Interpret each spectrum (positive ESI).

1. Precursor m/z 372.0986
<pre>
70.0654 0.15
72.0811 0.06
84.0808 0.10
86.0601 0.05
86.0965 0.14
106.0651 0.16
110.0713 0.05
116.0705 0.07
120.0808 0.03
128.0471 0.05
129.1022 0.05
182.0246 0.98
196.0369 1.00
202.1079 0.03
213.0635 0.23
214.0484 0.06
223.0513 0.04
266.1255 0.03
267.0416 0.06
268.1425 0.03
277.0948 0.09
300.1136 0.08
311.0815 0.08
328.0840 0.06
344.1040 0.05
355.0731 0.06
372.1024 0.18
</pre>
Neutral formula C16H19N3O4S ([M+Na]+); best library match Ampicillin, SMILES c1ccccc1C(N)C(=O)NC1C(=O)N2C1SC(C)(C)C2C(=O)O. Compound class: Lactams. Eluted at 472 s.
Peaks: 106.0651 = C7H8N+ (*C(N)c1ccccc1); 128.0471 = C7H7NNa+; 196.0369 = C10H7NNaO2+; 213.0635 = C10H10N2NaO2+; 214.0484 = C10H9NNaO3+; 223.0513 = C8H12N2NaO2S+; 266.1255 = C14H17N3NaO+; 267.0416 = C9H12N2NaO4S+; 268.1425 = C14H19N3NaO+; 277.0948 = C15H14N2NaO2+ (loss of CH5NO2S); 300.1136 = C14H19N3NaOS+ (loss of C2O3); 311.0815 = C15H16N2NaO2S+ (loss of CH3NO2); 344.1040 = C15H19N3NaO3S+ (loss of CO); 355.0731 = C16H16N2NaO4S+ (loss of NH3); 372.1024 = C16H19N3NaO4S+ precursor

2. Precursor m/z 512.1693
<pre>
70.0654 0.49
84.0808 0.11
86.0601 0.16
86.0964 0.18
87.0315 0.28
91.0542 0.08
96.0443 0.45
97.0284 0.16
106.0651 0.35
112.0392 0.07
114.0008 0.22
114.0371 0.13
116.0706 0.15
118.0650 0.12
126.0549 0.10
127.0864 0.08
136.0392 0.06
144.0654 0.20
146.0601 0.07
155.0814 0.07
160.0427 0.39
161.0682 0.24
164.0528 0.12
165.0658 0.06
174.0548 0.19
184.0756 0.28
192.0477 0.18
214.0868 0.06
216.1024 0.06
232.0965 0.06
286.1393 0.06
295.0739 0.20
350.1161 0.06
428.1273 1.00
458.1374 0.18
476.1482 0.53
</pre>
Likely formula C22H29N3O9S ([M+H]+, ion C22H30N3O9S+). Class: Peptidomimetics. (p = 0.96). Eluted at 472 s.
Peaks: 70.0654 = C4H8N+; 84.0808 = C5H10N+; 86.0601 = C4H8NO+; 86.0964 = C5H12N+; 91.0542 = C7H7+; 96.0443 = C5H6NO+; 97.0284 = C5H5O2+; 106.0651 = C7H8N+; 112.0392 = C5H6NO2+; 114.0008 = C4H4NOS+; 114.0371 = C5H8NS+; 116.0706 = C5H10NO2+; 118.0650 = C8H8N+; 126.0549 = C6H8NO2+; 127.0864 = C6H11N2O+; 136.0392 = C7H6NO2+; 144.0654 = C6H10NO3+; 146.0601 = C9H8NO+; 155.0814 = C7H11N2O2+; 160.0427 = C6H10NO2S+; 164.0528 = C9H10NS+; 165.0658 = C8H9N2O2+; 174.0548 = C10H8NO2+; 192.0477 = C10H10NOS+; 214.0868 = C13H12NO2+; 216.1024 = C13H14NO2+; 232.0965 = C13H14NO3+; 286.1393 = C12H20N3O5+; 295.0739 = C13H15N2O4S+; 350.1161 = C16H20N3O4S+; 428.1273 = C21H22N3O5S+ (loss of CH8O4); 458.1374 = C22H24N3O6S+ (loss of 3 H2O); 476.1482 = C22H26N3O7S+ (loss of 2 H2O)
Candidates for C22H29N3O9S [M+H]+, with the chance of each: CC1(C)SC2C(NC(=O)C(NCC(=O)C(O)C(O)C(O)CO)c3ccccc3)C(=O)N2C1C(=O)O (in silico) (11%); CC1(C)SC2C(NC(=O)C(NC(C=O)C(O)C(O)C(O)CO)c3ccccc3)C(=O)N2C1C(=O)O (in silico) (6%); other (83%)

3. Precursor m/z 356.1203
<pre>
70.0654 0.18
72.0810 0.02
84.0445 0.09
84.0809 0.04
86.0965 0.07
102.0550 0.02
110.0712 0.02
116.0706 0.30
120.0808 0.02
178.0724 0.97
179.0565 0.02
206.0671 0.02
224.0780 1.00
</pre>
Likely formula C13H17N5O7 ([M+H]+, ion C13H18N5O7+). Class: Purine nucleosides. (p = 0.96). Eluted at 472 s.
Peaks: 70.0654 = C4H8N+; 84.0445 = C4H6NO+; 84.0809 = C5H10N+; 86.0965 = C5H12N+; 116.0706 = C5H10NO2+; 178.0724 = C7H8N5O+; 224.0780 = C8H10N5O3+
Candidates for C13H17N5O7 [M+H]+, with the chance of each: CC(Nc1nc(O)c2ncn(C3OC(CO)C(O)C3O)c2n1)C(=O)O (39%); CC(C(=O)O)C12N=CN(C3OC(CO)C(O)C3O)C1=NC(=N)NC2=O (4%); other (57%)

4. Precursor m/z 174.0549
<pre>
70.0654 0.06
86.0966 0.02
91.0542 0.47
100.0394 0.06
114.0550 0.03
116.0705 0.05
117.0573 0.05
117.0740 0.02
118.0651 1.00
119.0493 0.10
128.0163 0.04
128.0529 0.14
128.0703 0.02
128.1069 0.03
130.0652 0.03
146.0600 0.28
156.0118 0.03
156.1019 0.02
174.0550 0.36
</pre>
Composition C10H8NO2+; not identified further. (p = 1.00) Possibly an in-source product of scan 2. Eluted at 472 s.
Peaks: 91.0542 = C7H7+ (loss of C3HNO2); 118.0651 = C8H8N+ (loss of C2O2); 119.0493 = C8H7O+ (loss of C2HNO); 146.0600 = C9H8NO+ (loss of CO); 174.0550 = C10H8NO2+ precursor

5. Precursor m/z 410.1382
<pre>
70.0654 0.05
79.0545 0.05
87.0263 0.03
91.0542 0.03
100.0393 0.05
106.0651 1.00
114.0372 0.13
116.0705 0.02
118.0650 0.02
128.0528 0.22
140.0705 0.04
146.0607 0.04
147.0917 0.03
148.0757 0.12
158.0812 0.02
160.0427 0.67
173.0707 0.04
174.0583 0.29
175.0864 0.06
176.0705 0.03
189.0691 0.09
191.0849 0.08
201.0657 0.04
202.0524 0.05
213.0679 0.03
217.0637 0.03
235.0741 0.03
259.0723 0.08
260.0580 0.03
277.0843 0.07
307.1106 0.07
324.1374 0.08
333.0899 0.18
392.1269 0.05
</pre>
Likely formula C18H23N3O6S ([M+H]+, ion C18H24N3O6S+). (p = 0.98). Eluted at 474 s.
Peaks: 70.0654 = C4H8N+; 79.0545 = C6H7+; 100.0393 = C4H6NO2+; 106.0651 = C7H8N+; 114.0372 = C5H8NS+; 128.0528 = C6H10NS+; 148.0757 = C9H10NO+; 160.0427 = C6H10NO2S+; 174.0583 = C7H12NO2S+; 175.0864 = C10H11N2O+; 259.0723 = C13H11N2O4+; 307.1106 = C15H19N2O3S+; 324.1374 = C15H22N3O3S+ (loss of C3H2O3); 333.0899 = C16H17N2O4S+ (loss of C2H7NO2); 392.1269 = C18H22N3O5S+ (loss of H2O)
Candidates for C18H23N3O6S [M+H]+, with the chance of each: CC(=O)N1C(C(NC(=O)C(N)c2ccccc2)C(=O)O)SC(C)(C)C1C(=O)O (in silico) (7%); CC(=O)NC(C(=O)NC(C(=O)O)C1NC(C(=O)O)C(C)(C)S1)c1ccccc1 (in silico) (4%); other (89%)

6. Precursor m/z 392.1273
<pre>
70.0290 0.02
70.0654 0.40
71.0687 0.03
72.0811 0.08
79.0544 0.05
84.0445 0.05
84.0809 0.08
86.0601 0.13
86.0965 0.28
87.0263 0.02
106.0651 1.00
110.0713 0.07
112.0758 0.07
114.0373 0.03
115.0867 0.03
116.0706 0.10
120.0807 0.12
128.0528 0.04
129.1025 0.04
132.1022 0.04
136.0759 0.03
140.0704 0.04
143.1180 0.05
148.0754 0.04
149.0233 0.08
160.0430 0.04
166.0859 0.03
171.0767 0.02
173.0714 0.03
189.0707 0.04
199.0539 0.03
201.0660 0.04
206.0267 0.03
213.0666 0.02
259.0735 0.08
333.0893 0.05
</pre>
Composition C18H22N3O5S+; not identified further. This ion alone may not settle the call. (p = 0.95). Eluted at 474 s.
Peaks: 70.0654 = C4H8N+; 72.0811 = C4H10N+; 79.0544 = C6H7+; 84.0445 = C4H6NO+; 84.0809 = C5H10N+; 86.0601 = C4H8NO+; 86.0965 = C5H12N+; 106.0651 = C7H8N+; 110.0713 = C5H8N3+; 112.0758 = C6H10NO+; 116.0706 = C5H10NO2+; 120.0807 = C8H10N+; 132.1022 = C6H14NO2+; 143.1180 = C7H15N2O+; 149.0233 = C8H5O3+; 333.0893 = C16H17N2O4S+ (loss of C2H5NO)

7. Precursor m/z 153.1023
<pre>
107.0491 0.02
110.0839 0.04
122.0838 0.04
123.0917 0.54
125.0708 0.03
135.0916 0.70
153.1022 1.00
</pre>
Likely formula C8H12N2O ([M+H]+, ion C8H13N2O+). (p = 0.95). Eluted at 475 s.
Peaks: 123.0917 = C7H11N2+ (loss of CH2O); 135.0916 = C8H11N2+ (loss of H2O); 153.1022 = C8H13N2O+ precursor
Candidates for C8H12N2O [M+H]+, with the chance of each: 2-(3,6-dimethylpyrazin-2-yl)ethanol, Cc1cnc(C)c(CCO)n1 (30%); 2-(5,6-dimethylpyrazin-2-yl)ethanol, Cc1ncc(CCO)nc1C (7%); Cc1cnc(CCO)c(C)n1 (in silico) (6%); other (57%)

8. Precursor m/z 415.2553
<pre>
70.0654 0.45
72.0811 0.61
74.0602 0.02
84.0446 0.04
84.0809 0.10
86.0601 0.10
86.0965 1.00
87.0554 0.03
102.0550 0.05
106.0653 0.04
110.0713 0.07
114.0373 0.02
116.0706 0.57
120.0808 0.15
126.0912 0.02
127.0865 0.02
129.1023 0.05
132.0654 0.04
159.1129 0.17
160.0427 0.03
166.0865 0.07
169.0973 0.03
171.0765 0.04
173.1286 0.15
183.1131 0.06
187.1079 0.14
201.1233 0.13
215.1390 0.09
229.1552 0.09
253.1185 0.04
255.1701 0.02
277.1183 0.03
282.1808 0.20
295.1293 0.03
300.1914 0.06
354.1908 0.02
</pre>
Likely formula C19H34N4O6 ([M+H]+, ion C19H35N4O6+). Class: Polypeptides. (p = 0.94). Eluted at 476 s.
Peaks: 70.0654 = C4H8N+; 72.0811 = C4H10N+; 84.0446 = C4H6NO+; 84.0809 = C5H10N+; 86.0601 = C4H8NO+; 86.0965 = C5H12N+; 102.0550 = C4H8NO2+; 106.0653 = C7H8N+; 110.0713 = C5H8N3+; 116.0706 = C5H10NO2+; 120.0808 = C8H10N+; 129.1023 = C6H13N2O+; 132.0654 = C5H10NO3+; 159.1129 = C7H15N2O2+; 166.0865 = C9H12NO2+; 173.1286 = C8H17N2O2+; 183.1131 = C9H15N2O2+; 187.1079 = C8H15N2O3+; 201.1233 = C9H17N2O3+; 215.1390 = C10H19N2O3+; 229.1552 = C11H21N2O3+; 253.1185 = C12H17N2O4+; 282.1808 = C14H24N3O3+; 300.1914 = C14H26N3O4+
Candidates for C19H34N4O6 [M+H]+, with the chance of each: CCC(C)C(N)C(=O)NC(CO)C(=O)NC(C(=O)N1CCCC1C(=O)O)C(C)C (in silico) (16%); other (84%)

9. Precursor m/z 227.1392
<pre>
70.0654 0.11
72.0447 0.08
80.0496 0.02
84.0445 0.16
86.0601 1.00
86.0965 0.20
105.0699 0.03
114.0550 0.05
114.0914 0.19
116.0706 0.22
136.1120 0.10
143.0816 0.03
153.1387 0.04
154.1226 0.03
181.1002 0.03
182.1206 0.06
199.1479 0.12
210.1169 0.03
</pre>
C11H18N2O3, [M+H]+: cyclo(L-Leu-L-4-Hyp) or an isomer (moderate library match). CC(C)CC1NC(=O)C2CC(O)CN2C1=O. Belongs to Organic acids and derivatives / Carboxylic acids and derivatives. Eluted at 478 s.
Peaks: 70.0654 = C4H8N+; 72.0447 = C3H6NO+; 80.0496 = C5H6N+; 86.0601 = C4H8NO+; 86.0965 = C5H12N+; 114.0550 = C5H8NO2+; 114.0914 = C6H12NO+; 136.1120 = C9H14N+ (loss of C2H5NO3); 143.0816 = C6H11N2O2+ (loss of C5H8O); 153.1387 = C9H17N2+ (loss of C2H2O3); 154.1226 = C9H16NO+ (loss of C2H3NO2)

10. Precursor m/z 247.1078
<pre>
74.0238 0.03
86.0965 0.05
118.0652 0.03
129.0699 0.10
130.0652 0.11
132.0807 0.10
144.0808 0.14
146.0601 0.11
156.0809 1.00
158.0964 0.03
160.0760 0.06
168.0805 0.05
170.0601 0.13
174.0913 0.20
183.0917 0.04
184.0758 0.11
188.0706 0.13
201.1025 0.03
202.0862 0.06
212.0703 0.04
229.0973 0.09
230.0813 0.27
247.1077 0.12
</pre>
Likely formula C13H14N2O3 ([M+H]+, ion C13H15N2O3+). (p = 0.95). Eluted at 478 s.
Peaks: 129.0699 = C10H9+; 130.0652 = C9H8N+; 132.0807 = C9H10N+; 144.0808 = C10H10N+; 146.0601 = C9H8NO+; 156.0809 = C11H10N+ (loss of C2H5NO3); 160.0760 = C10H10NO+ (loss of C3H5NO2); 168.0805 = C12H10N+ (loss of CH5NO3); 170.0601 = C11H8NO+ (loss of C2H7NO2); 174.0913 = C11H12NO+ (loss of C2H3NO2); 183.0917 = C12H11N2+ (loss of CH2O2 + H2O); 184.0758 = C12H10NO+ (loss of CH5NO2); 188.0706 = C11H10NO2+ (loss of C2H5NO); 202.0862 = C12H12NO2+ (loss of CH3NO); 212.0703 = C13H10NO2+ (loss of H2O + NH3); 229.0973 = C13H13N2O2+ (loss of H2O); 230.0813 = C13H12NO3+ (loss of NH3); 247.1077 = C13H15N2O3+ precursor
Candidates for C13H14N2O3 [M+H]+, with the chance of each: O=C(O)C1Cc2c([nH]c3ccccc23)C(CO)N1 (43%); 2-amino-5-(1H-indol-3-yl)-4-oxopentanoic acid, NC(CC(=O)Cc1c[nH]c2ccccc12)C(=O)O (4%); other (53%)

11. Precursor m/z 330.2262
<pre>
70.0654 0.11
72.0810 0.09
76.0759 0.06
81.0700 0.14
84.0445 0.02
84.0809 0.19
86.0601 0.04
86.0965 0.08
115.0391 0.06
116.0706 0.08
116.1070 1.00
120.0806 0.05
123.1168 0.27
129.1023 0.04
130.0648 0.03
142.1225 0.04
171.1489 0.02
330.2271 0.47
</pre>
Likely formula C17H31NO5 ([M+H]+, ion C17H32NO5+). Class: Fatty Acyls. (p = 0.94). Eluted at 479 s.
Peaks: 70.0654 = C4H8N+; 72.0810 = C4H10N+; 76.0759 = C3H10NO+; 81.0700 = C6H9+; 84.0809 = C5H10N+; 86.0965 = C5H12N+; 115.0391 = C5H7O3+; 116.0706 = C5H10NO2+; 116.1070 = C6H14NO+; 120.0806 = C8H10N+; 123.1168 = C9H15+; 142.1225 = C8H16NO+; 330.2271 = C17H32NO5+ precursor
Candidates for C17H31NO5 [M+H]+, with the chance of each: COCCN1C(C)(C)CC(OC(=O)CCCC(=O)O)CC1(C)C (in silico) (9%); COCCN1C(C)(C)CC(OC(=O)CCC(=O)OC)CC1(C)C (in silico) (6%); other (85%)

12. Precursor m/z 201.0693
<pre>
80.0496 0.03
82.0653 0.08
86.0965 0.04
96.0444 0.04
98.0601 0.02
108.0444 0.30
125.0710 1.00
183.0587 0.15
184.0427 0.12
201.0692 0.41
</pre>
Composition C8H13N2O2S+; not identified further. (p = 0.99). Eluted at 479 s.
Peaks: 82.0653 = C5H8N+; 108.0444 = C6H6NO+ (loss of C2H7NOS); 125.0710 = C6H9N2O+ (loss of C2H4OS); 183.0587 = C8H11N2OS+ (loss of H2O); 184.0427 = C8H10NO2S+ (loss of NH3); 201.0692 = C8H13N2O2S+ precursor

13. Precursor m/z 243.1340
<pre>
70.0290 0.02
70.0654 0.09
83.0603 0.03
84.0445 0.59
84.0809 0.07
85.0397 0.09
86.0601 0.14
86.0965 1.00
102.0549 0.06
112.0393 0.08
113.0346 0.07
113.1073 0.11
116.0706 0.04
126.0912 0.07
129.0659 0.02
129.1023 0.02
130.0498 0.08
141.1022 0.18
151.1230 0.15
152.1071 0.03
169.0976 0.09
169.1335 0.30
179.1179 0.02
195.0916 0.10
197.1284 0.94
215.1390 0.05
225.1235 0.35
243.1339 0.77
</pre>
Likely formula C11H18N2O4 ([M+H]+, ion C11H19N2O4+). Class: Carboxylic acids and derivatives. (p = 0.93). Eluted at 479 s.
Peaks: 70.0654 = C4H8N+; 84.0445 = C4H6NO+; 84.0809 = C5H10N+; 85.0397 = C3H5N2O+; 86.0601 = C4H8NO+; 86.0965 = C5H12N+; 102.0549 = C4H8NO2+; 112.0393 = C5H6NO2+; 113.0346 = C4H5N2O2+; 113.1073 = C6H13N2+; 116.0706 = C5H10NO2+; 126.0912 = C7H12NO+; 130.0498 = C5H8NO3+; 141.1022 = C7H13N2O+; 151.1230 = C9H15N2+ (loss of C2H4O4); 169.0976 = C8H13N2O2+ (loss of C3H6O2); 169.1335 = C9H17N2O+ (loss of C2H2O3); 197.1284 = C10H17N2O2+ (loss of CH2O2); 215.1390 = C10H19N2O3+ (loss of CO); 225.1235 = C11H17N2O3+ (loss of H2O); 243.1339 = C11H19N2O4+ precursor
Candidates for C11H18N2O4 [M+H]+, with the chance of each: CC(C)CC1NC(=O)C(CCC(=O)O)NC1=O (18%); other (82%)

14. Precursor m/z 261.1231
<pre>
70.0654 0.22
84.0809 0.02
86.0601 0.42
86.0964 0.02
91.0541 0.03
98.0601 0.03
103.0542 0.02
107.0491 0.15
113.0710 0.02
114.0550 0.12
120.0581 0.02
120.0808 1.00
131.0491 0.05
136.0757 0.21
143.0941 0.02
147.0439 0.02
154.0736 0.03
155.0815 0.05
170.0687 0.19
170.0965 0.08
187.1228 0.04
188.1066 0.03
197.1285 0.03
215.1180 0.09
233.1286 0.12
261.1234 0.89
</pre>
Likely formula C14H16N2O3 ([M+H]+, ion C14H17N2O3+). Class: Carboxylic acids and derivatives. (p = 0.90). Eluted at 481 s.
Peaks: 70.0654 = C4H8N+; 86.0601 = C4H8NO+; 107.0491 = C7H7O+; 114.0550 = C5H8NO2+; 120.0808 = C8H10N+; 131.0491 = C9H7O+; 136.0757 = C8H10NO+; 155.0815 = C7H11N2O2+; 170.0687 = C7H10N2O3+•; 170.0965 = C12H12N+ (loss of C2H5NO3); 187.1228 = C12H15N2+ (loss of C2H2O3); 215.1180 = C13H15N2O+ (loss of CH2O2); 233.1286 = C13H17N2O2+ (loss of CO); 261.1234 = C14H17N2O3+ precursor
Candidates for C14H16N2O3 [M+H]+, with the chance of each: cyclo(Phe-4-Hyp), O=C1C(Cc2ccccc2)N=C(O)C2CC(O)CN12 (30%); cyclo(tyrosyl-prolyl), O=C1NC(Cc2ccc(O)cc2)C(=O)N2CCCC12 (27%); cyclo(-L-Phe-D-6-Hyp), O=C1C(Cc2ccccc2)N=C(O)C2(O)CCCN12 (9%); O=C1NC(Cc2ccccc2)C(=O)N2CCC(O)C12 (3%); other (31%)

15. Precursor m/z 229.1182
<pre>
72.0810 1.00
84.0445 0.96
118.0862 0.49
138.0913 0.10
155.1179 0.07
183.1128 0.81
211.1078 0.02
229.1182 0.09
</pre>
Composition C10H17N2O4+; not identified further. Class: Carboxylic acids and derivatives. (p = 1.00). Eluted at 483 s.
Peaks: 72.0810 = C4H10N+; 84.0445 = C4H6NO+; 118.0862 = C5H12NO2+; 138.0913 = C8H12NO+ (loss of C2H5NO3); 155.1179 = C8H15N2O+ (loss of C2H2O3); 183.1128 = C9H15N2O2+ (loss of CH2O2); 229.1182 = C10H17N2O4+ precursor
Candidates for C10H16N2O4 [M+H]+, with the chance of each: Pyroglutamylvaline, CC(C)C(NC(=O)C1CCC(=O)N1)C(=O)O (29%); 3-(3,6-dioxo-5-propan-2-ylpiperazin-2-yl)propanoic acid, CC(C)C1NC(=O)C(CCC(=O)O)NC1=O (7%); other (64%)

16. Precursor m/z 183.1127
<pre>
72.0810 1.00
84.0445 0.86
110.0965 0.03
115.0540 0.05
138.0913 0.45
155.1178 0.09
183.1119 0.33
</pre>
Composition C9H15N2O2+; not identified further. Possibly formed in the source. (p = 0.99). Eluted at 484 s.
Peaks: 72.0810 = C4H10N+; 84.0445 = C4H6NO+ (loss of C5H9NO); 138.0913 = C8H12NO+ (loss of CH3NO); 155.1178 = C8H15N2O+ (loss of CO); 183.1119 = C9H15N2O2+ precursor

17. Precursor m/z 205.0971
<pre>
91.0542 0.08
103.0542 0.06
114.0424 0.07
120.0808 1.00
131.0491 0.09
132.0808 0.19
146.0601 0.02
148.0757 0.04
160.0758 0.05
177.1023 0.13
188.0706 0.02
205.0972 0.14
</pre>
Composition C11H13N2O2+; not identified further. Class: Carboxylic acids and derivatives. (p = 1.00). Eluted at 484 s.
Peaks: 91.0542 = C7H7+; 103.0542 = C8H7+; 120.0808 = C8H10N+ (loss of C3H3NO2); 131.0491 = C9H7O+ (loss of C2H6N2O); 132.0808 = C9H10N+ (loss of C2H3NO2); 148.0757 = C9H10NO+ (loss of C2H3NO); 160.0758 = C10H10NO+ (loss of CH3NO); 177.1023 = C10H13N2O+ (loss of CO); 205.0972 = C11H13N2O2+ precursor

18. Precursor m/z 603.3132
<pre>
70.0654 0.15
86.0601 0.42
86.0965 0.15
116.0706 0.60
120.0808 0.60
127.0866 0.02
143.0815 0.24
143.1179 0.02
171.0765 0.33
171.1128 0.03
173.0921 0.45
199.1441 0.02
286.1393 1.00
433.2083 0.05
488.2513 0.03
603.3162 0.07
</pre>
Likely formula C29H42N6O8 ([M+H]+, ion C29H43N6O8+). (p = 0.98). Eluted at 484 s.
Peaks: 70.0654 = C4H8N+; 86.0601 = C4H8NO+; 86.0965 = C5H12N+; 116.0706 = C5H10NO2+; 120.0808 = C8H10N+; 143.0815 = C6H11N2O2+; 171.0765 = C7H11N2O3+; 173.0921 = C7H13N2O3+; 286.1393 = C12H20N3O5+; 433.2083 = C21H29N4O6+; 603.3162 = C29H43N6O8+ precursor

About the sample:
Organism or sample type: Penicillium
Mass spectrometer: Q Exactive
Material: fungal Filtrate
Extract: methanol-water (1:1)
Method: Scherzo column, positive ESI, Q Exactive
Dataset: Tomato Endophyte Positive Mode
Keywords: Tomato, Endophyte
Accession: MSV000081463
